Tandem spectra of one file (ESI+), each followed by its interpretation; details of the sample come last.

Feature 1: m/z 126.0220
m=81.045;h=4,m=108.012;h=64 C2H6NO2S+ loss of H2O,m=108.045;h=10,m=108.996;h=3 C2H5O3S+ loss of NH3,m=109.040;h=3,m=126.022;h=100 precursor
Best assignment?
The ion is C2H8NO3S+. Likely class: Organic sulfonic acids and derivatives. Possibly formed in the source. It comes off at 70 s.

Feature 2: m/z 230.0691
m=108.012;h=10 C2H6NO2S+,m=120.012;h=14 C3H6NO2S+,m=126.022;h=28 C2H8NO3S+,m=138.022;h=100 C3H8NO3S+ loss of C3H8O3,m=164.038;h=16 C5H10NO3S+ loss of CH6O3,m=212.059;h=8 C6H14NO5S+ loss of H2O,m=230.069;h=35 precursor
Annotation?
C6H15NO6S, seen as [M+H]+. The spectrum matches TES, O=S(=O)(O)CCNC(CO)(CO)CO (MSI level 2). Compound class: Organic acids and derivatives > Organic sulfonic acids and derivatives. It comes off at 71 s.

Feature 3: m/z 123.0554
m=78.034;h=5 C5H4N+ loss of CH3NO,m=80.050;h=17 C5H6N+ loss of HNCO,m=96.045;h=7 C5H6NO+ loss of HCN,m=100.025;h=1,m=106.029;h=20 C6H4NO+ loss of NH3,m=123.055;h=100 precursor
Best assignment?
The ion is C6H7N2O+. It comes off at 72 s.

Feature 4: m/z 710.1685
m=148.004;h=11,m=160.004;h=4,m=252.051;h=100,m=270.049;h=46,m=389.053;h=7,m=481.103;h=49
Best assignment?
Unassigned. It comes off at 72 s.

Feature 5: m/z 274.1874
m=70.066;h=44 C4H8N+,m=72.081;h=31 C4H10N+,m=84.081;h=9 C5H10N+,m=112.087;h=8 C5H10N3+,m=115.087;h=5 C5H11N2O+,m=116.071;h=13 C5H10NO2+,m=118.087;h=4 C5H12NO2+,m=125.071;h=4 C6H9N2O+,m=129.103;h=3 C6H13N2O+,m=130.098;h=5 C5H12N3O+,m=142.098;h=11 C6H12N3O+,m=157.108;h=5 C6H13N4O+,m=158.093;h=16 C6H12N3O2+,m=169.061;h=4,m=171.077;h=4 C7H11N2O3+,m=175.119;h=57 C6H15N4O2+ loss of C5H9NO,m=199.071;h=5,m=203.103;h=3,m=215.139;h=4 C10H19N2O3+ loss of CH5N3,m=256.129;h=4,m=257.161;h=11 C11H21N4O3+ loss of NH3,m=274.187;h=100 precursor
What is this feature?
Likely formula C11H23N5O3 ([M+H]+, ion C11H24N5O3+). Likely class: Carboxylic acids and derivatives. It comes off at 74 s.
Chance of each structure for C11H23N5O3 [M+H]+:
Arg-Val, CC(C)C(NC(=O)C(N)CCCNC(=N)N)C(=O)O, p=6%
Valylarginine, CC(C)C(N)C(=O)NC(CCCNC(=N)N)C(=O)O, p=4%
something else, p=90%

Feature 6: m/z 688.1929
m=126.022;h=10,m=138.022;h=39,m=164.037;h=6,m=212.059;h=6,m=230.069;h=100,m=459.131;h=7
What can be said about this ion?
No confident match or formula. It comes off at 74 s.

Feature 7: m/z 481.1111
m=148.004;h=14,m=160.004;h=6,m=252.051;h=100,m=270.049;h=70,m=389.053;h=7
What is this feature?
Not annotated. It comes off at 74 s.

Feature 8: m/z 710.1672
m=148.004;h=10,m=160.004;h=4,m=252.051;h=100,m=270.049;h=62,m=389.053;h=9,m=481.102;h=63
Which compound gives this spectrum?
Unassigned. It comes off at 74 s.

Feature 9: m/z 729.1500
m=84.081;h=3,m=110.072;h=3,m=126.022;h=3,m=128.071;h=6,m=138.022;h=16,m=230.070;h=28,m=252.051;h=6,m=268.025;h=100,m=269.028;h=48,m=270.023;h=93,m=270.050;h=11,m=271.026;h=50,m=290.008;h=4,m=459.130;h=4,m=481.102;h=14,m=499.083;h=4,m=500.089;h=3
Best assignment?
Unknown. It comes off at 75 s.

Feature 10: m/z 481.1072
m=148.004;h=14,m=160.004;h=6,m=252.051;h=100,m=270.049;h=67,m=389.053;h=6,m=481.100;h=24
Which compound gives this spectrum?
Not annotated. It comes off at 75 s.

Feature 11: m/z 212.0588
m=108.012;h=9 C2H6NO2S+,m=120.012;h=21 C3H6NO2S+ loss of C3H8O3,m=124.087;h=4,m=126.022;h=3,m=138.022;h=100 C3H8NO3S+ loss of C3H6O2,m=164.038;h=34 C5H10NO3S+ loss of CH4O2,m=212.057;h=9 precursor
Identity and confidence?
Likely formula C6H13NO5S ([M+H]+, ion C6H14NO5S+). It comes off at 75 s.
Chance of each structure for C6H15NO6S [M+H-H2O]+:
TES, O=S(=O)(O)CCNC(CO)(CO)CO, p=19%
something else, p=81%

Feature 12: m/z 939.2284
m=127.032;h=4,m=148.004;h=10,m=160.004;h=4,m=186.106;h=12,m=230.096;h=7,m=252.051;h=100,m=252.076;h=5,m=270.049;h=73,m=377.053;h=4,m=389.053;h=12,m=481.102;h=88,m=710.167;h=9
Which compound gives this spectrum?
Unassigned. It comes off at 76 s.

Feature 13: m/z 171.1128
m=70.066;h=100 C4H8N+,m=74.061;h=15 C3H8NO+ loss of C5H7NO,m=82.066;h=7 C5H8N+ loss of C3H7NO2,m=83.025;h=9 C3H3N2O+ loss of C5H12O,m=84.045;h=23 C4H6NO+ loss of C4H9NO,m=84.056;h=25,m=84.081;h=28 C5H10N+ loss of C3H5NO2,m=85.040;h=10 C3H5N2O+ loss of C5H10O,m=85.060;h=12,m=86.061;h=29 C4H8NO+ loss of C4H7NO,m=98.061;h=12 C5H8NO+ loss of C3H7NO,m=99.056;h=11 C4H7N2O+ loss of C4H8O,m=100.076;h=14 C5H10NO+ loss of C3H5NO,m=101.071;h=8 C4H9N2O+ loss of C4H6O,m=112.087;h=7,m=114.055;h=12 C5H8NO2+ loss of C3H7N,m=114.066;h=15,m=116.071;h=85 C5H10NO2+ loss of C3H5N,m=127.087;h=60 C6H11N2O+ loss of C2H4O,m=127.095;h=10,m=128.071;h=13 C6H10NO2+ loss of C2H5N,m=141.077;h=41
Identity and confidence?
The ion is C8H15N2O2+. It comes off at 76 s.

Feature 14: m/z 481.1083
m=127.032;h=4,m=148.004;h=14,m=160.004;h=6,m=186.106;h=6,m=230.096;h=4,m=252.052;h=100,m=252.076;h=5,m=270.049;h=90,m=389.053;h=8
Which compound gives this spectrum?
Unassigned. It comes off at 76 s.

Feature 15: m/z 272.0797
m=94.066;h=4,m=108.012;h=5 C2H6NO2S+,m=120.012;h=16 C3H6NO2S+,m=126.022;h=8 C2H8NO3S+,m=138.022;h=100 C3H8NO3S+,m=164.038;h=14 C5H10NO3S+,m=176.038;h=5 C6H10NO3S+ loss of C2H8O4,m=194.048;h=14 C6H12NO4S+ loss of C2H6O3,m=212.059;h=15 C6H14NO5S+ loss of C2H4O2,m=272.080;h=16 precursor
Annotation?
The ion is C8H18NO7S+. Likely class: Organic sulfonic acids and derivatives. It comes off at 79 s.

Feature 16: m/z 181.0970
m=70.066;h=6 C4H8N+,m=71.050;h=4 C4H7O+,m=81.034;h=4 C5H5O+,m=95.061;h=3 C5H7N2+ loss of C4H6O2,m=96.045;h=4 C5H6NO+ loss of C4H7NO,m=99.045;h=6 C5H7O2+ loss of C4H6N2,m=109.076;h=11 C6H9N2+ loss of C3H4O2,m=110.060;h=5 C6H8NO+ loss of C3H5NO,m=111.056;h=4 C5H7N2O+ loss of C4H6O,m=121.076;h=3 C7H9N2+ loss of C2H4O2,m=123.092;h=3 C7H11N2+ loss of C2H2O2,m=125.071;h=3 C6H9N2O+ loss of C3H4O,m=133.034;h=5,m=135.092;h=12 C8H11N2+ loss of CH2O2,m=136.112;h=4,m=139.050;h=4 C6H7N2O2+ loss of C3H6,m=139.097;h=3,m=153.065;h=3,m=153.102;h=5 C8H13N2O+ loss of CO,m=163.041;h=6,m=163.086;h=6,m=181.097;h=100 precursor
What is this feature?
The ion is C9H13N2O2+. It comes off at 80 s.

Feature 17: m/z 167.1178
m=70.066;h=100 C4H8N+ loss of C5H7NO,m=71.061;h=10 C3H7N2+ loss of C6H8O,m=72.045;h=10 C3H6NO+ loss of C6H9N,m=82.066;h=12 C5H8N+ loss of C4H7NO,m=84.045;h=24 C4H6NO+ loss of C5H9N,m=86.061;h=7 C4H8NO+ loss of C5H7N,m=96.045;h=7 C5H6NO+ loss of C4H9N,m=98.060;h=25 C5H8NO+ loss of C4H7N,m=99.056;h=99 C4H7N2O+ loss of C5H8,m=100.076;h=17 C5H10NO+ loss of C4H5N,m=109.076;h=9 C6H9N2+ loss of C3H6O,m=110.060;h=29 C6H8NO+ loss of C3H7N,m=111.044;h=7,m=113.071;h=7 C5H9N2O+ loss of C4H6,m=123.092;h=16 C7H11N2+ loss of C2H4O,m=127.050;h=25,m=133.076;h=8 C8H9N2+ loss of CH6O,m=141.066;h=16,m=141.102;h=13 C7H13N2O+ loss of C2H2,m=151.050;h=7,m=151.087;h=64 C8H11N2O+ loss of CH4,m=152.070;h=21
What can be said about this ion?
The ion is C9H15N2O+. It comes off at 86 s.

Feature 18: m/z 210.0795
m=70.066;h=9 C4H8N+,m=84.081;h=8 C5H10N+,m=85.029;h=3,m=86.097;h=3,m=96.045;h=4 C5H6NO+,m=103.040;h=3,m=108.012;h=8 C2H6NO2S+,m=110.060;h=10 C6H8NO+,m=111.044;h=6 C6H7O2+ loss of CH9NO2S,m=120.012;h=21 C3H6NO2S+ loss of C4H10O2,m=124.040;h=6 C6H6NO2+ loss of CH10O2S,m=125.071;h=4,m=138.022;h=100 C3H8NO3S+ loss of C4H8O,m=164.038;h=30 C5H10NO3S+ loss of C2H6O,m=166.086;h=5,m=166.098;h=4,m=170.190;h=4,m=184.109;h=7,m=194.078;h=4,m=194.116;h=3,m=195.077;h=7,m=195.113;h=4
Annotation?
Likely formula C7H15NO4S ([M+H]+, ion C7H16NO4S+). It comes off at 87 s.

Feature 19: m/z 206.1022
m=70.066;h=100 C4H8N+,m=72.081;h=83 C4H10N+,m=74.061;h=50 C3H8NO+,m=81.034;h=23 C5H5O+,m=84.081;h=59 C5H10N+,m=88.040;h=32 C3H6NO2+,m=94.066;h=33 C6H8N+,m=96.081;h=32 C6H10N+,m=98.061;h=58 C5H8NO+,m=102.055;h=26 C4H8NO2+,m=116.071;h=30 C5H10NO2+ loss of C3H6O3,m=120.081;h=88,m=137.107;h=33,m=139.123;h=26,m=144.066;h=81 C6H10NO3+ loss of C2H6O2,m=148.076;h=27,m=149.060;h=29,m=149.108;h=31,m=162.076;h=83 C6H12NO4+ loss of C2H4O,m=162.091;h=36,m=190.084;h=38,m=191.154;h=46
Best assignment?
The ion is C8H16NO5+. It comes off at 87 s.
Chance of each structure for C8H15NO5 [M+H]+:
CCC(NC(C(=O)O)C(C)O)C(=O)O, p=20%
uniflorine B, OC1CC(O)N2CC(O)C(O)C2C1O, p=4%
something else, p=76%

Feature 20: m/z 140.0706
m=70.066;h=4,m=94.066;h=7 C6H8N+ loss of CH2O2,m=98.985;h=3,m=122.060;h=100 C7H8NO+ loss of H2O,m=140.070;h=38 precursor
What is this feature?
Likely formula C7H9NO2 ([M+H]+, ion C7H10NO2+). It comes off at 89 s.
Chance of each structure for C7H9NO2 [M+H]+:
deferiprone, Cc1c(O)c(=O)ccn1C, p=22%
something else, p=78%

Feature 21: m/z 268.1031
m=70.066;h=10 C4H8N+,m=72.045;h=7 C3H6NO+,m=73.029;h=8 C3H5O2+,m=81.034;h=9 C5H5O+,m=84.081;h=17 C5H10N+,m=86.060;h=7 C4H8NO+,m=88.040;h=19 C3H6NO2+,m=99.045;h=47 C5H7O2+,m=106.050;h=100 C3H8NO3+,m=116.035;h=7 C4H6NO3+,m=117.055;h=60 C5H9O3+,m=118.050;h=28 C4H8NO3+,m=136.062;h=85,m=186.076;h=8 C8H12NO4+ loss of CH6O4,m=193.097;h=7,m=204.087;h=17 C8H14NO5+ loss of CH2O2 + H2O,m=209.074;h=7,m=209.128;h=13,m=222.098;h=20 C8H16NO6+ loss of CH2O2,m=223.145;h=9,m=250.092;h=11 C9H16NO7+ loss of H2O,m=268.102;h=77 precursor
What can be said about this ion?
Likely formula C9H17NO8 ([M+H]+, ion C9H18NO8+). Likely class: Carboxylic acids and derivatives. It comes off at 91 s.

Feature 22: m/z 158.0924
m=70.066;h=25 C4H8N+ loss of C2H4N2O2,m=88.040;h=2 C3H6NO2+ loss of C3H6N2,m=98.061;h=2,m=98.097;h=3,m=112.087;h=55 C5H10N3+ loss of CH2O2,m=113.071;h=3 C5H9N2O+ loss of CH3NO,m=115.087;h=3 C5H11N2O+ loss of HNCO,m=116.071;h=5 C5H10NO2+ loss of CH2N2,m=123.117;h=2,m=141.066;h=3 C6H9N2O2+ loss of NH3,m=158.092;h=100 precursor
Annotation?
Likely formula C6H11N3O2 ([M+H]+, ion C6H12N3O2+). Likely class: Carboxylic acids and derivatives. It comes off at 92 s.
Chance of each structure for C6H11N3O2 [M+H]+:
2-amino-5-(cyanoamino)pentanoic acid, N#CNCCCC(N)C(=O)O, p=26%
NC1=NCCCC(C(=O)O)N1, p=23%
2-amino-2-(propyliminomethylimino)acetic acid, CCCN=CN=C(N)C(=O)O, p=4%
something else, p=47%

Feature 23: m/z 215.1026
m=70.066;h=2,m=80.050;h=2,m=82.066;h=6 C5H8N+,m=97.076;h=5 C5H9N2+,m=109.076;h=53 C6H9N2+,m=118.087;h=8 C5H12NO2+ loss of C4H3NO2,m=137.071;h=47 C7H9N2O+ loss of C2H6O3,m=143.082;h=2,m=155.081;h=16 C7H11N2O2+ loss of C2H4O2,m=169.097;h=3 C8H13N2O2+ loss of CH2O2,m=183.076;h=30 C8H11N2O3+ loss of CH4O,m=197.128;h=2,m=215.103;h=100 precursor
Best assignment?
Likely formula C9H14N2O4 ([M+H]+, ion C9H15N2O4+). It comes off at 93 s.

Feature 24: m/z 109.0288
m=81.034;h=100 C5H5O+ loss of CO,m=109.029;h=26 precursor
Which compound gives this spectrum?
The ion is C6H5O2+. It comes off at 94 s.
Chance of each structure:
1,2-Benzoquinone, O=C1C=CC=CC1=O as [M+H]+, p=30%
1,4-benzoquinone, O=C1C=CC(=O)C=C1 as [M+H]+, p=20%
5-Hydroxymethyl-2-furancarboxaldehyde, O=Cc1ccc(CO)o1 as [M+H-H2O]+, p=5%
Hydroxyquinol, Oc1ccc(O)c(O)c1 as [M+H-H2O]+, p=4%
something else, p=41%

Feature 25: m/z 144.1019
m=72.045;h=31 C3H6NO+ loss of C4H8O,m=72.053;h=10,m=72.057;h=18,m=81.034;h=11 C5H5O+ loss of C2H9NO,m=82.029;h=21 C4H4NO+ loss of C3H10O,m=82.066;h=13 C5H8N+ loss of C2H6O2,m=84.081;h=21 C5H10N+ loss of C2H4O2,m=86.061;h=14 C4H8NO+ loss of C3H6O,m=87.045;h=73 C4H7O2+ loss of C3H7N,m=87.056;h=70,m=99.044;h=13 C5H7O2+ loss of C2H7N,m=100.040;h=48 C4H6NO2+ loss of C3H8,m=100.048;h=57,m=100.076;h=23 C5H10NO+ loss of C2H4O,m=101.071;h=20,m=104.071;h=100 C4H10NO2+ loss of C3H4,m=114.066;h=22,m=118.065;h=14,m=128.035;h=49,m=128.043;h=16,m=128.071;h=19 C6H10NO2+ loss of CH4,m=129.066;h=92
What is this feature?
The ion is C7H14NO2+. It comes off at 94 s.

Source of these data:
Source: Streptomyces cattleya
Acquired on: Q Exactive
Genotype: wild type
Medium: R5A
Extract: methanol
Dataset: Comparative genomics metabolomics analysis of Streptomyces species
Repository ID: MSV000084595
